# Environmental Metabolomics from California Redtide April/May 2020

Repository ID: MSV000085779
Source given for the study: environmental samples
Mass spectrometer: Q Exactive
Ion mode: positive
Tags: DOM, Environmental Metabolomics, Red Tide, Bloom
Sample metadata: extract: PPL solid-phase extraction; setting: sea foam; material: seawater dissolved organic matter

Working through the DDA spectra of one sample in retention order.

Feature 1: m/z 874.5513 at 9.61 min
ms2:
  - [95.0860, 0.13, "C7H11+"]
  - [99.0445, 0.11, "C5H7O2+"]
  - [105.0702, 0.14, "C8H9+"]
  - [107.0859, 0.13, "C8H11+"]
  - [123.0807, 1.00]
  - [127.0755, 0.23, "C7H11O2+"]
  - [145.1013, 0.13]
  - [149.0962, 0.15, "C10H13O+"]
  - [163.1117, 0.14, "C11H15O+"]
  - [247.1695, 0.11, "C16H23O2+"]
Interpretation: Likely formula C45H76O15 ([M+NH4]+, ion C45H80NO15+).

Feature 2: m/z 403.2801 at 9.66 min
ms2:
  - [81.0705, 0.08, "C6H9+"]
  - [95.0860, 0.09, "C7H11+"]
  - [106.0503, 0.42, "C3H8NO3+"]
  - [116.0345, 0.16, "C4H6NO3+"]
  - [145.0608, 1.00, "C5H9N2O3+"]
  - [252.2321, 0.24, "C16H30NO+"]
  - [270.2426, 0.28, "C16H32NO2+"]
  - [298.2376, 0.34, "C17H32NO3+"]
  - [367.2594, 0.15, "C20H35N2O4+ (2 H2O lost)"]
  - [385.2704, 0.28, "C20H37N2O5+ (H2O lost)"]
Interpretation: Likely formula C20H38N2O6 ([M+H]+, ion C20H39N2O6+).
Chance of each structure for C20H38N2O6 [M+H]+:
  CCCCCCCCCCCCC(O)CC(=O)NCC(=O)NC(CO)C(=O)O (in silico): 0.06
  CC(C)CCCCCCCCCC(O)CC(=O)NCC(=O)NC(CO)C(=O)O (in silico): 0.05
  other: 0.89

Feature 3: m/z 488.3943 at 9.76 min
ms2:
  - [76.0763, 1.00, "C3H10NO+"]
  - [81.0704, 0.19, "C6H9+"]
  - [95.0860, 0.15, "C7H11+"]
  - [149.0960, 0.17, "C10H13O+"]
  - [184.1332, 0.39, "C10H18NO2+"]
  - [198.1488, 0.24, "C11H20NO2+"]
  - [202.1437, 0.39, "C10H20NO3+"]
  - [224.1644, 0.24, "C13H22NO2+"]
  - [416.3522, 0.79, "C27H46NO2+ (H8O4 lost)"]
  - [434.3628, 0.49, "C27H48NO3+ (3 H2O lost)"]
Interpretation: Likely formula C27H53NO6 ([M+H]+, ion C27H54NO6+).

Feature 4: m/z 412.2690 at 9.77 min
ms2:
  - [105.0702, 0.07, "C8H9+"]
  - [107.0858, 0.08, "C8H11+"]
  - [123.0806, 1.00]
  - [127.0754, 0.17, "C7H11O2+"]
  - [163.0752, 0.15, "C10H11O2+"]
  - [163.1116, 0.12, "C11H15O+"]
  - [287.1637, 0.12]
  - [341.2108, 0.13, "C22H29O3+ (H9NO3 lost)"]
  - [359.2213, 0.48, "C22H31O4+ (2 H2O + NH3 lost)"]
  - [377.2319, 0.24, "C22H33O5+ (H2O + NH3 lost)"]
Interpretation: Likely formula C22H34O6 ([M+NH4]+, ion C22H38NO6+).

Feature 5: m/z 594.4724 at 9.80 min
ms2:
  - [95.0860, 0.06, "C7H11+"]
  - [107.0858, 0.06, "C8H11+"]
  - [140.1434, 0.06, "C9H18N+"]
  - [152.1434, 1.00, "C10H18N+"]
  - [224.2008, 0.71, "C14H26NO+"]
  - [250.2163, 0.12, "C16H28NO+"]
  - [252.1958, 0.06, "C15H26NO2+"]
  - [558.4524, 0.16, "C35H60NO4+ (2 H2O lost)"]
  - [576.4624, 0.47, "C35H62NO5+ (H2O lost)"]
  - [594.4728, 0.67, "C35H64NO6+ (precursor)"]
Interpretation: Ion formula C35H64NO6+; adduct and structure open.

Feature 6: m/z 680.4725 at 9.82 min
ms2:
  - [140.1433, 0.07, "C9H18N+"]
  - [152.1433, 1.00, "C10H18N+"]
  - [224.2007, 0.57, "C14H26NO+"]
  - [250.2164, 0.12, "C16H28NO+"]
  - [252.1956, 0.06, "C15H26NO2+"]
  - [600.4623, 0.06, "C37H62NO5+ (CH4O4 lost)"]
  - [618.4727, 0.10, "C37H64NO6+ (CH2O3 lost)"]
  - [636.4835, 0.05, "C37H66NO7+ (CO2 lost)"]
  - [662.4623, 0.18, "C38H64NO8+ (H2O lost)"]
  - [680.4733, 0.30, "C38H66NO9+ (precursor)"]
Interpretation: Best ion formula, uncertain: C38H66NO9+.

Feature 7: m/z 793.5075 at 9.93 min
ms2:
  - [79.0548, 0.48, "C6H7+"]
  - [81.0704, 0.68, "C6H9+"]
  - [93.0704, 0.71, "C7H9+"]
  - [95.0496, 0.56, "C6H7O+"]
  - [95.0860, 0.65, "C7H11+"]
  - [105.0702, 0.61, "C8H9+"]
  - [107.0859, 0.68, "C8H11+"]
  - [119.0857, 0.51, "C9H11+"]
  - [123.0806, 1.00]
  - [135.1168, 0.48, "C10H15+"]
Interpretation: Ion formula C44H73O12+; adduct and structure open.

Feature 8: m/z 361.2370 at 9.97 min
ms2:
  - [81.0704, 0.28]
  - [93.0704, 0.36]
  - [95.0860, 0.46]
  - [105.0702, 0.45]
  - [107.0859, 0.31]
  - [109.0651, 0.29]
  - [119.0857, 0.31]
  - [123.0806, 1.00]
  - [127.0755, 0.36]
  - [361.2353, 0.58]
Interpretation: No annotation.

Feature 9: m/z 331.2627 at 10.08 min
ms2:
  - [81.0705, 0.17, "C6H9+"]
  - [95.0860, 0.18, "C7H11+"]
  - [119.0857, 0.18, "C9H11+"]
  - [133.1013, 0.17]
  - [135.1169, 0.18, "C10H15+"]
  - [147.1168, 0.23, "C11H15+"]
  - [161.1325, 0.17, "C12H17+"]
  - [163.1117, 0.25, "C11H15O+"]
  - [303.2680, 0.38, "C21H35O+ (CO lost)"]
  - [331.2628, 1.00, "C22H35O2+ (precursor)"]
Interpretation: Ion formula C22H35O2+; adduct and structure open.

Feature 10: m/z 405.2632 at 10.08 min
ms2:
  - [95.0860, 0.38, "C7H11+"]
  - [97.0288, 1.00, "C5H5O2+"]
  - [105.0702, 0.33, "C8H9+"]
  - [109.1015, 0.35, "C8H13+"]
  - [119.0857, 0.82, "C9H11+"]
  - [121.1013, 0.37]
  - [133.1012, 0.33]
  - [139.1117, 0.36, "C9H15O+"]
  - [145.1011, 0.40]
  - [159.1168, 0.33, "C12H15+"]
Interpretation: Likely formula C24H36O5 ([M+H]+, ion C24H37O5+).

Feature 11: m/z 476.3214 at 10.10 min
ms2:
  - [81.0704, 0.29, "C6H9+"]
  - [84.0449, 0.39, "C4H6NO+"]
  - [119.0857, 0.33, "C9H11+"]
  - [126.0551, 0.30, "C6H8NO2+"]
  - [144.0655, 0.31, "C6H10NO3+"]
  - [223.2055, 1.00, "C15H27O+"]
  - [306.2426, 0.37]
  - [318.2425, 0.61]
  - [366.2639, 0.30, "C21H36NO4+"]
  - [384.2742, 0.51, "C21H38NO5+ (C3H8O3 lost)"]
Interpretation: Likely formula C24H45NO8 ([M+H]+, ion C24H46NO8+).

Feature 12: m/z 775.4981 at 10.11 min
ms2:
  - [79.0549, 0.48, "C6H7+"]
  - [81.0705, 0.70, "C6H9+"]
  - [93.0704, 0.73, "C7H9+"]
  - [95.0497, 0.47, "C6H7O+"]
  - [95.0861, 0.74, "C7H11+"]
  - [105.0703, 0.57, "C8H9+"]
  - [107.0859, 0.60, "C8H11+"]
  - [121.1014, 0.46]
  - [123.0807, 1.00]
  - [135.1171, 0.43, "C10H15+"]
Interpretation: Best ion formula, uncertain: C44H71O11+.

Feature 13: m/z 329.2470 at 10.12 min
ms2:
  - [81.0705, 0.37, "C6H9+"]
  - [93.0704, 0.33, "C7H9+"]
  - [95.0860, 0.40, "C7H11+"]
  - [119.0858, 0.30, "C9H11+"]
  - [121.1014, 0.36]
  - [133.1013, 0.35]
  - [145.1012, 0.27]
  - [147.1168, 0.26, "C11H15+"]
  - [269.2262, 0.26, "C20H29+ (C2H4O2 lost)"]
  - [329.2470, 1.00, "C22H33O2+ (precursor)"]
Interpretation: Ion formula C22H33O2+; adduct and structure open.

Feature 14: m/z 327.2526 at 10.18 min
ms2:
  - [81.0704, 0.15, "C6H9+"]
  - [93.0703, 0.15, "C7H9+"]
  - [95.0860, 0.15, "C7H11+"]
  - [105.0702, 0.10, "C8H9+"]
  - [107.0858, 0.13, "C8H11+"]
  - [119.0857, 0.12, "C9H11+"]
  - [121.1013, 0.10]
  - [133.1012, 0.11]
  - [291.2328, 0.25, "C19H31O2+ (2 H2O lost)"]
  - [309.2427, 1.00, "C19H33O3+ (H2O lost)"]
Interpretation: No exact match. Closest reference: FA 18:2;O3 ([M+H-H2O]+ 311.2217), shifted by +16.0313 (+CH4). That gives C19H35O4+. The link is tentative.

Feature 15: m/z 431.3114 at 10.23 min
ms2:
  - [81.0705, 0.08, "C6H9+"]
  - [95.0860, 0.09, "C7H11+"]
  - [106.0502, 0.44, "C3H8NO3+"]
  - [116.0345, 0.18, "C4H6NO3+"]
  - [145.0608, 1.00, "C5H9N2O3+"]
  - [280.2634, 0.20, "C18H34NO+"]
  - [298.2740, 0.24, "C18H36NO2+"]
  - [326.2688, 0.27, "C19H36NO3+"]
  - [395.2908, 0.14, "C22H39N2O4+ (2 H2O lost)"]
  - [413.3014, 0.27, "C22H41N2O5+ (H2O lost)"]
Interpretation: Likely formula C22H42N2O6 ([M+H]+, ion C22H43N2O6+).
Chance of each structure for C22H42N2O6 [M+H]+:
  N-3-hydroxy-13-methyl-hexadecanoyl glycyl-serine, CC(C)CCCCCCCCCCCC(O)CC(=O)NCC(=O)NC(CO)C(=O)O: 0.30
  CCCCCCCCCCCCCCC(O)CC(=O)NCC(=O)NC(CO)C(=O)O (in silico): 0.03
  CCCC(C)CCCCCCCCCC(O)CC(=O)NCC(=O)NC(CO)C(=O)O: 0.03
  other: 0.64

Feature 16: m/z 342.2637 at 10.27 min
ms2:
  - [76.0400, 1.00, "C2H6NO2+"]
  - [81.0705, 0.30, "C6H9+"]
  - [83.0861, 0.13, "C6H11+"]
  - [95.0860, 0.40, "C7H11+"]
  - [109.1015, 0.27, "C8H13+"]
  - [121.1014, 0.13]
  - [133.1013, 0.13]
  - [231.2107, 0.14, "C17H27+"]
  - [249.2213, 0.13, "C17H29O+ (C2H7NO3 lost)"]
  - [324.2537, 0.15, "C19H34NO3+ (H2O lost)"]
Interpretation: Ion formula C19H36NO4+; adduct and structure open.

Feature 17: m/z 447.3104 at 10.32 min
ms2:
  - [81.0705, 0.16, "C6H9+"]
  - [95.0860, 0.19, "C7H11+"]
  - [105.0703, 0.16, "C8H9+"]
  - [107.0858, 0.22, "C8H11+"]
  - [123.0806, 1.00]
  - [127.0755, 0.28, "C7H11O2+"]
  - [133.1013, 0.16]
  - [135.0805, 0.20, "C9H11O+"]
  - [145.1012, 0.26]
  - [411.2877, 0.16]
Interpretation: Ion formula C27H43O5+; adduct and structure open.

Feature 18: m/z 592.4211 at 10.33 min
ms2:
  - [81.0706, 0.14, "C6H9+"]
  - [93.0704, 0.14, "C7H9+"]
  - [95.0860, 0.16, "C7H11+"]
  - [107.0859, 0.12, "C8H11+"]
  - [111.0807, 0.14, "C7H11O+"]
  - [121.1015, 0.10]
  - [156.1020, 0.24, "C8H14NO2+"]
  - [556.3948, 0.13]
  - [574.4101, 0.85, "C34H56NO6+ (H2O lost)"]
  - [592.4217, 1.00, "C34H58NO7+ (precursor)"]
Interpretation: Best ion formula, uncertain: C34H58NO7+.

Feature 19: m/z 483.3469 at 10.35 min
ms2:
  - [81.0705, 0.80, "C6H9+"]
  - [93.0703, 0.60, "C7H9+"]
  - [95.0860, 0.86, "C7H11+"]
  - [119.0857, 0.59, "C9H11+"]
  - [131.0856, 0.71]
  - [133.1012, 0.70]
  - [145.1011, 0.68]
  - [171.1167, 1.00, "C13H15+"]
  - [185.1324, 0.95, "C14H17+"]
  - [447.3254, 0.79, "C31H43O2+ (2 H2O lost)"]
Interpretation: Ion formula C31H47O4+; adduct and structure open.

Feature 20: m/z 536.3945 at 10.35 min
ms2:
  - [81.0705, 0.75, "C6H9+"]
  - [93.0704, 0.58, "C7H9+"]
  - [95.0860, 0.87, "C7H11+"]
  - [107.0859, 0.60, "C8H11+"]
  - [119.0857, 0.60, "C9H11+"]
  - [131.0856, 0.73]
  - [133.1013, 0.68]
  - [145.1012, 0.69]
  - [171.1168, 1.00, "C13H15+"]
  - [185.1325, 0.79, "C14H17+"]
Interpretation: Ion formula C31H54NO6+; adduct and structure open.
